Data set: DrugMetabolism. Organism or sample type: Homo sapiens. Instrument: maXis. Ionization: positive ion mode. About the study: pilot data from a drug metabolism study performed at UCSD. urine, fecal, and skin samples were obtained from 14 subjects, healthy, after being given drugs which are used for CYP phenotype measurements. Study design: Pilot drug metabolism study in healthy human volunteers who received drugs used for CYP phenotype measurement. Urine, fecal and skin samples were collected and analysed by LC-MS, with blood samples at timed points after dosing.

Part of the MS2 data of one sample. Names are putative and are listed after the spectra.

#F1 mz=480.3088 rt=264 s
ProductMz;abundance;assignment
480.3104;33;precursor
462.2980;15;C23H45NO6P+ (H2O lost)
340.2940;22;
339.2904;100;C21H39O3+
308.2931;8;C20H38NO+
216.0631;5;C5H15NO6P+
#F2 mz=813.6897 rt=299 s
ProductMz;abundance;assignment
813.6845;28;precursor
519.3747;4;
500.8625;4;
185.0757;10;
184.0737;100;C5H15NO4P+
145.0848;6;
#F3 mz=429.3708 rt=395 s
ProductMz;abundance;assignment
429.3728;100;precursor
411.3647;2;C29H47O+ (H2O lost)
401.3482;2;
331.2595;2;
303.2323;2;C20H31O2+
275.2012;2;C18H27O2+
233.1519;2;
219.1382;5;C14H19O2+
205.1228;8;C13H17O2+
191.1051;4;
177.0903;6;C11H13O2+
175.1122;2;C12H15O+
166.0943;5;
165.0915;40;C10H13O2+
163.1129;7;C11H15O+
149.0960;2;C10H13O+
85.1019;2;C6H13+
#F4 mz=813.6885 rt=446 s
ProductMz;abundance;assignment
813.6838;11;precursor
810.6450;15;
762.8282;11;
742.5302;9;
627.6072;17;
546.7307;11;
420.8643;11;
418.8600;12;
404.9077;10;
374.2119;9;
369.8445;11;
358.8769;9;
339.3018;9;C20H39N2O2+
323.8432;10;
302.2145;9;
276.8859;12;
274.8847;9;
268.9600;9;
265.2690;9;
226.9478;23;
216.9205;17;
200.9515;10;
200.9272;10;
184.0751;100;C12H10NO+
167.0352;13;
158.9303;10;
127.0059;11;
86.0961;13;C5H12N+

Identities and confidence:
F1 (480.3088): Fragments are those of a lysophosphatidylethanolamine. Mass fits LPE 18:1, C23H46NO7P, as [M+H]+.
F2 (813.6897): Level 3: SM 42:2;O2 | C47H93N2O6P | [M+H]+.
F3 (429.3708): The ion is C29H49O2+. Likely class: Prenol lipids.
Possible structures for C29H48O2 [M+H]+ (probability): Cc1c(C)c2c(c(C)c1O)CCC(C)(C=CCC(C)CCCC(C)CCCC(C)C)O2: 0.26 | not listed: 0.74
F4 (813.6885): Fragments are those of a sphingomyelin. Mass fits SM 42:2;O2, C47H93N2O6P, as [M+H]+.
